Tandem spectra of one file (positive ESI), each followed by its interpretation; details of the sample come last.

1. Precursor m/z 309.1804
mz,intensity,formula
55.0545,5,C4H7+
83.0854,15,C6H11+
126.0913,100,C7H12NO+
166.0862,27,C9H12NO2+
184.0968,4,C9H14NO3+
291.1699,90,C16H23N2O3+ (H2O lost)
309.1809,21,C16H25N2O4+ (precursor)
Identity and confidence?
C16H25N2O4+ fits the precursor and fragments; [M+H]+ of C16H24N2O4. Structure not assigned. tR 622 s.

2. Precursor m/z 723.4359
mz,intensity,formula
87.0440,19,C4H7O2+
89.0596,100,C4H9O2+ (*CCOCCO)
107.0702,3,
131.0702,6,C6H11O3+
133.0858,66,C6H13O3+ (*CCOCCOCCO)
175.0965,3,
177.1120,15,C8H17O4+ (*CCOCCOCCOCCO)
Identity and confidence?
HO-PEG16-OH, OCCOCCOCCOCCOCCOCCOCCOCCOCCOCCOCCOCCOCCOCCOCCOCCO; C32H66O17, [M+H]+. No standard was run. Class: Organooxygen compounds. tR 622 s.
Possible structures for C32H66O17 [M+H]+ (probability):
  95% HO-PEG16-OH, OCCOCCOCCOCCOCCOCCOCCOCCOCCOCCOCCOCCOCCOCCOCCOCCO
  5% none of these

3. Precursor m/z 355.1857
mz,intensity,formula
126.0912,7,C7H12NO+
152.0700,7,C8H10NO2+
167.0701,18,C9H11O3+
171.0651,3,
180.0653,3,
194.0810,74,C10H12NO3+
195.0650,50,C10H11O4+
212.0915,100,C10H14NO4+
213.0753,24,C10H13O5+
230.1019,49,C10H16NO5+
231.0860,25,C10H15O6+
320.1485,5,C17H22NO5+ (H2O + NH3 lost)
Annotation?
Tentative composition C17H27N2O6+. tR 624 s.

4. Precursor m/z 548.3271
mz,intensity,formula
73.0284,100,C3H5O2+
87.0440,6,C4H7O2+
89.0597,76,C4H9O2+
117.0546,5,C5H9O3+
133.0859,65,C6H13O3+
161.0805,4,C7H13O4+
177.1121,21,C8H17O4+
205.1070,15,C9H17O5+
221.1379,4,
503.3051,6,C22H47O12+ (CH3NO lost)
531.3009,5,C23H47O13+ (NH3 lost)
Identity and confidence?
Ion C23H50NO13+, likely [M+NH4]+ of C23H46O13; structure open. tR 626 s.
Possible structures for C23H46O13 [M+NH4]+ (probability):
  20% O=COCCOCCOCCOCCOCCOCCOCCOCCOCCOCCOCCO (in silico)
  80% none of these

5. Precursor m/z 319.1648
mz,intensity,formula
83.0855,4,
95.0855,3,
126.0914,15,C7H12NO+
136.0757,9,C8H10NO+
138.0912,12,C8H12NO+
148.0756,48,C9H10NO+
152.0707,6,C8H10NO2+
166.0862,100,C9H12NO2+
178.0864,3,
194.0811,33,C10H12NO3+
231.1489,24,C14H19N2O+ (C3H4O3 lost)
259.1436,10,C15H19N2O2+ (C2H4O2 lost)
273.1593,37,C16H21N2O2+ (CH2O2 lost)
291.1700,18,C16H23N2O3+ (CO lost)
301.1537,11,C17H21N2O3+ (H2O lost)
319.1651,13,C17H23N2O4+ (precursor)
Identity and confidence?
Ion formula C17H23N2O4+; adduct and structure open. tR 628 s.

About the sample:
Organism or sample type: Homo sapiens
Preparation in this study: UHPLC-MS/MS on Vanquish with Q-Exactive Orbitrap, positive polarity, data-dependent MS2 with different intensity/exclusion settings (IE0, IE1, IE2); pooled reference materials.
Material: stool
Treatment: vegan diet
Extract: lyophilized
Method: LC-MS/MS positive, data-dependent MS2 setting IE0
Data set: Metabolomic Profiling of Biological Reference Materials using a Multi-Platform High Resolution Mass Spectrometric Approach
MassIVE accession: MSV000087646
